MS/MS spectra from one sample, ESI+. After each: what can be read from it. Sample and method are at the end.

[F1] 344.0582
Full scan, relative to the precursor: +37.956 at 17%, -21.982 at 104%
{"peaks": [[70.066, 157, "C4H8N+"], [152.031, 106, "C5H7NNaO3+"], [170.043, 325, "C5H9NNaO4+"], [215.016, 184, "C6H8NaO7+"], [216.079, 30], [243.837, 35], [303.047, 62], [344.058, 999, "C11H15NNaO10+ (precursor)"]]}
What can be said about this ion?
Ion C11H15NNaO10+, likely [M+Na]+ of C11H15NO10; structure open. Class: Carboxylic acids and derivatives. Confidence 0.92. tR 65 s. Collision energy 40.
Possible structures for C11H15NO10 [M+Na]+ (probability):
  O=C(O)CCC(NC(=O)CC(O)(CC(=O)O)C(=O)O)C(=O)O 16%
  O=C(O)CCC(NC(=O)C(O)(CC(=O)O)CC(=O)O)C(=O)O 5%
  NC(CCC(=O)OC(CC(=O)O)(CC(=O)O)C(=O)O)C(=O)O 5%
  NC(CCC(=O)O)C(=O)OC(CC(=O)O)(CC(=O)O)C(=O)O 4%
  not listed 70%

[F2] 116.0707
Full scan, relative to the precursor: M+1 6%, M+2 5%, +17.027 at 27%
{"peaks": [[70.066, 999, "C4H8N+ (loss of CH2O2)"], [71.069, 41], [116.071, 184, "C5H10NO2+ (precursor)"]]}
Best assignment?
The ion is C5H10NO2+. Class: Carboxylic acids and derivatives. Possibly formed in the source. Confidence 1.00. tR 65 s. Collision energy 40.

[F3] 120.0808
{"peaks": [[53.039, 39, "C4H5+ (loss of C4H5N)"], [56.050, 168, "C3H6N+ (loss of C5H4)"], [65.039, 68, "C5H5+ (loss of C3H5N)"], [74.061, 296], [77.039, 97, "C6H5+ (loss of C2H5N)"], [90.931, 25], [91.054, 319, "C7H7+ (loss of CH3N)"], [92.058, 426], [93.070, 333, "C7H9+ (loss of HCN)"], [95.049, 104], [102.055, 73], [103.055, 663, "C8H7+ (loss of NH3)"], [104.059, 26], [120.081, 999, "C8H10N+ (precursor)"]]}
Identity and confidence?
The ion is C8H10N+. Confidence 1.00. tR 64 s. Collision energy 40.

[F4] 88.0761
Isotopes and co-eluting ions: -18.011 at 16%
{"peaks": [[50.933, 12], [55.055, 72], [56.050, 16, "C3H6N+ (loss of CH4O)"], [60.045, 25, "C2H6NO+ (loss of C2H4)"], [69.984, 19], [70.030, 16], [70.066, 92, "C4H8N+ (loss of H2O)"], [72.045, 220, "C3H6NO+ (loss of CH4)"], [88.076, 999, "C4H10NO+ (precursor)"]]}
Best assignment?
The ion is C4H10NO+. Confidence 0.92. tR 63 s. Collision energy 40.
Possible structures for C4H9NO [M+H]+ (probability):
  Isobutyramide, CC(C)C(N)=O 34%
  Dimethylacetamide, CC(=O)N(C)C 17%
  Butyramide, CCCC(N)=O 13%
  2-amino-2-methylcyclopropan-1-ol, CC1(N)CC1O 4%
  butanal oxime, CCCC=NO 4%
  not listed 28%

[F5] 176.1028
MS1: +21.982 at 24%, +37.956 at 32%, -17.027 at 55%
{"peaks": [[60.056, 103], [68.983, 55], [70.066, 999, "C4H8N+"], [71.069, 214], [105.033, 49], [113.009, 127], [113.071, 553, "C5H9N2O+ (loss of CH5NO2)"], [114.055, 86, "C5H8NO2+ (loss of CH6N2O)"], [115.087, 102, "C5H11N2O+ (loss of CH3NO2)"], [116.071, 109, "C5H10NO2+ (loss of CH4N2O)"], [117.073, 71], [131.019, 309], [159.015, 102], [159.076, 755, "C6H11N2O3+ (loss of NH3)"]]}
Identity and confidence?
C6H13N3O3, [M+H]+: Citrulline or an isomer (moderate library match). NC(=O)NCCCC(N)C(=O)O. Belongs to Organic acids and derivatives > Carboxylic acids and derivatives. tR 64 s. Collision energy 40.

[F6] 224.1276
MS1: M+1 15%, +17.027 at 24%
{"peaks": [[58.066, 113, "C3H8N+"], [60.081, 55, "C3H10N+"], [77.038, 36, "C6H5+"], [79.054, 174, "C6H7+"], [86.096, 27, "C5H12N+"], [91.054, 135, "C7H7+"], [93.070, 517, "C7H9+"], [94.074, 34], [95.049, 49, "C6H7O+"], [119.049, 79, "C8H7O+"], [121.065, 178, "C8H9O+"], [165.054, 384, "C9H9O3+ (loss of C3H9N)"], [166.058, 41], [224.127, 999, "C12H18NO3+ (precursor)"]]}
What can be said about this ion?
The ion is C12H18NO3+. Confidence 1.00. tR 65 s. Collision energy 40.
Possible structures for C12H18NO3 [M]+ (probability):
  tyrosine betaine, C[N+](C)(C)C(Cc1ccc(O)cc1)C(=O)O 10%
  C[N+](C)(C)CC(OC(=O)O)c1ccccc1 (in silico) 5%
  not listed 85%

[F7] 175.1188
{"peaks": [[60.056, 386], [70.066, 999, "C4H8N+"], [71.069, 29], [72.081, 99, "C4H10N+"], [112.087, 34, "C5H10N3+ (loss of CH5NO2)"], [113.071, 107], [115.086, 38, "C5H11N2O+ (loss of CH4N2O)"], [116.071, 303, "C5H10NO2+ (*CCCC(N)C(=O)O)"], [130.097, 129, "C5H12N3O+ (loss of CH3NO)"], [156.974, 47], [157.106, 23], [158.092, 103], [159.076, 160], [175.118, 477, "C6H15N4O2+ (precursor)"]]}
Identity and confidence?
Level 2: Arginine | C6H14N4O2 | [M+H]+ | N=C(N)NCCCC(N)C(=O)O. (Carboxylic acids and derivatives). tR 63 s. Collision energy 40.

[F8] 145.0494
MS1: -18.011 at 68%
{"peaks": [[60.082, 332], [71.050, 639, "C4H7O+ (loss of C2H2O3)"], [76.050, 264], [84.960, 508], [87.044, 863, "C4H7O2+ (loss of C2H2O2)"], [99.044, 999, "C5H7O2+ (loss of CH2O2)"], [104.108, 280], [108.040, 281], [117.040, 386]]}
What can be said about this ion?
The ion is C6H9O4+. Confidence 1.00. tR 65 s. Collision energy 40.

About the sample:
Source: Homo sapiens
Mass spectrometer: Thermo Orbitrap Exploris 120
Preparation in this study: 10 uL whole blood extracted with 90 uL cold 5:3:2 methanol:acetonitrile:water, vortexed, centrifuged; positive mode dried and resuspended in 0.1% formic acid. C18 reversed phase LC, Orbitrap full MS 65-975 m/z, 120,000 resolution.
Material: whole blood
Method: positive ion mode, C18
Sample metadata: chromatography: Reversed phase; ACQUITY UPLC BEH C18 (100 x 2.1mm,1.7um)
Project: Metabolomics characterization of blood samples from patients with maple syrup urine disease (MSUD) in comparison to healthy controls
